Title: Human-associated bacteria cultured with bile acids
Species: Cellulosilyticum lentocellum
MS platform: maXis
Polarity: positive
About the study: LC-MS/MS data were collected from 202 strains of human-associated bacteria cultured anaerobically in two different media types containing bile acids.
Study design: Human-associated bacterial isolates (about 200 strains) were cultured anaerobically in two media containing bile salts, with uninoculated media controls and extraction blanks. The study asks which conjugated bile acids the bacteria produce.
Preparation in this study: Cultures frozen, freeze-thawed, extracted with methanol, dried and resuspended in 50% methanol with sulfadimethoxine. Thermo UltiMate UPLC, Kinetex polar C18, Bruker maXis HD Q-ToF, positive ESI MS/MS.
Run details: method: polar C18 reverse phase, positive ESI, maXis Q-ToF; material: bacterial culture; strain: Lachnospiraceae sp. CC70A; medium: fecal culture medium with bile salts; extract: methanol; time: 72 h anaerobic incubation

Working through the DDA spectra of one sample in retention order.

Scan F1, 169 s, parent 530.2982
120.0820 <8.4> (C8H10N+);
127.0869 <49.5> (C6H11N2O+);
155.0815 <56.4> (C7H11N2O2+);
156.0830 <5.3>;
183.1508 <4.9> (C10H19N2O+);
217.1318 <6.2>;
229.1546 <100.0> (C11H21N2O3+);
230.1589 <13.7>;
274.1553 <4.1> (C15H20N3O2+);
284.1410 <12.0> (C16H18N3O2+);
302.1502 <6.8> (C16H20N3O3+);
376.2230 <7.5> (C20H30N3O4+)
ID: C27H40N5O6+; most likely C27H39N5O6 as [M+H]+. No structure assigned. Class: Polypeptides. Estimated probability 0.97.
Candidates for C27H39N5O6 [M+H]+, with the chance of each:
  CCC(C)C(NC(=O)C1CCCN1C(=O)C(Cc1ccccc1)NC(=O)C1CCCN1C(=O)CN)C(=O)O (49%)
  CC(C)CC(NC(=O)C1CCCN1C(=O)C(Cc1ccccc1)NC(=O)C1CCCN1C(=O)CN)C(=O)O (21%)
  something else (30%)

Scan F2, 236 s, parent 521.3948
84.0806 <20.4> (C5H10N+);
107.0864 <5.0> (C8H11+);
119.0841 <4.8>;
129.1024 <38.2> (C6H13N2O+);
130.0850 <23.6>;
147.1138 <40.8> (C6H15N2O2+);
199.1475 <5.8> (C15H19+);
205.1646 <5.1>;
215.1756 <5.0>;
217.1598 <4.3>;
229.1592 <7.9> (C16H21O+);
241.1957 <5.3> (C18H25+);
297.2296 <6.1>;
321.2583 <14.2>;
339.2694 <20.0>;
467.3749 <5.1>;
485.3747 <100.0> (C30H49N2O3+ (loss of 2 H2O));
486.3770 <29.3>;
487.3787 <7.6>;
503.3846 <67.1> (C30H51N2O4+ (loss of H2O));
504.3867 <39.5>;
521.3936 <59.3> (C30H53N2O5+ precursor)
ID: Putatively Lys-DCA (C30H52N2O5, [M+H]+): CC(CCC(=O)NC(CCCCN)C(=O)O)C1CCC2C3CCC4CC(O)CCC4(C)C3CC(O)C12C Could also be Lys-HDCA (CC(CCC(=O)NC(CCCCN)C(=O)O)C1CCC2C3CC(O)C4CC(O)CCC4(C)C3CCC12C).

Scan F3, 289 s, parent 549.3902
112.0757 <89.7> (C6H10NO+);
113.0796 <9.6>;
119.0823 <7.3> (C4H11N2O2+);
129.1026 <22.4> (C6H13N2O+);
135.1179 <8.9> (C10H15+);
137.1330 <6.0>;
161.1369 <7.1>;
175.1072 <100.0> (C7H15N2O3+);
176.1096 <12.2>;
189.1698 <6.8>;
225.1620 <9.0>;
227.1791 <7.3> (C17H23+);
229.1592 <11.0> (C16H21O+);
295.2484 <6.4>;
297.2164 <7.1>;
321.2559 <27.0> (C19H33N2O2+);
339.2708 <39.6> (C24H35O+);
340.2729 <11.4>;
495.3619 <12.7> (C31H47N2O3+ (loss of 3 H2O));
496.3620 <9.5>;
513.3692 <43.5> (C31H49N2O4+ (loss of 2 H2O));
514.3705 <15.5>
ID: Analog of Lys-DCA (CC(CCC(=O)NC(CCCCN)C(=O)O)C1CCC2C3CCC4CC(O)CCC4(C)C3CC(O)C12C); mass difference +27.9949, +CO. Formula C31H52N2O6, [M+H]+. Treat the relationship as a lead only.

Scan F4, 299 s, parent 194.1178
107.0493 <54.0> (C7H7O+ (loss of C4H9NO));
108.0525 <8.1>;
118.9373 <3.5>;
131.0504 <4.9> (C9H7O+ (loss of C2H9NO));
133.0659 <5.0> (C9H9O+ (loss of C2H7NO));
134.9488 <5.6>;
135.0436 <100.0> (C8H7O2+ (loss of C3H9N));
136.0520 <9.9>;
136.9455 <6.3>;
149.0981 <4.6>;
152.0834 <5.6>;
170.9116 <5.4>;
183.9103 <6.2>;
186.9346 <5.7>;
194.1149 <5.6>
ID: Ion formula C11H16NO2+; adduct and structure open. Estimated probability 1.00.
Candidates, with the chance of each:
  (4-carboxyphenyl)methyl-trimethylazanium, C[N+](C)(C)Cc1ccc(C(=O)O)cc1 as [M]+ (14%)
  2-phenyl-2-(trimethylazaniumyl)acetate, C[N+](C)(C)C(C(=O)[O-])c1ccccc1 as [M+H]+ (3%)
  C[N+](C)(C)CC(=O)c1ccc(O)cc1 as [M]+ (in silico) (3%)
  something else (80%)

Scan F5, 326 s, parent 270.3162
102.1267 <3.4>;
184.2067 <2.3> (C12H26N+ (loss of C6H14));
186.2224 <30.5> (C12H28N+ (loss of C6H12));
187.2245 <3.9>;
270.3163 <100.0> (C18H40N+ precursor)
ID: Ion formula C18H40N+; adduct and structure open. Estimated probability 1.00.

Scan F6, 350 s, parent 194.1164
89.0397 <10.6> (C7H5+);
107.0489 <100.0> (C7H7O+ (loss of C4H9NO));
110.9534 <7.5>;
133.9686 <6.7>;
135.0441 <60.2> (C8H7O2+ (loss of C3H9N));
136.0484 <15.4>;
152.9353 <7.5>;
177.0802 <8.1>;
179.0758 <8.7>;
190.9698 <8.8>;
194.1171 <18.7> (C11H16NO2+ precursor)
ID: Ion formula C11H16NO2+; adduct and structure open. Estimated probability 1.00.
Candidates, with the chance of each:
  (4-carboxyphenyl)methyl-trimethylazanium, C[N+](C)(C)Cc1ccc(C(=O)O)cc1 as [M]+ (14%)
  2-phenyl-2-(trimethylazaniumyl)acetate, C[N+](C)(C)C(C(=O)[O-])c1ccccc1 as [M+H]+ (3%)
  C[N+](C)(C)CC(=O)c1ccc(O)cc1 as [M]+ (in silico) (3%)
  something else (80%)

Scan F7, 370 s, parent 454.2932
84.0802 <4.0>;
85.1000 <13.7>;
95.0850 <8.2> (C7H11+);
98.9846 <6.3> (H4O4P+);
99.1200 <5.2>;
123.1102 <5.9>;
142.0317 <4.1>;
155.0137 <13.7>;
174.0773 <4.2> (C7H12NO4+);
184.8928 <4.3>;
216.0617 <4.3>;
219.2034 <4.0>;
239.2413 <3.7>;
241.2463 <3.5>;
273.9771 <5.3>;
282.2804 <25.2> (C18H36NO+);
283.2771 <6.5>;
313.2728 <100.0> (C19H37O3+);
314.2777 <16.8>;
318.9972 <3.5>;
323.1642 <4.5> (C14H28O6P+);
430.8306 <3.9>
ID: LPE 16:0, C21H44NO7P, [M+H]+; lysophosphatidylethanolamine by its class-specific fragments. The spectrum gives chain length, not branching or attachment site.
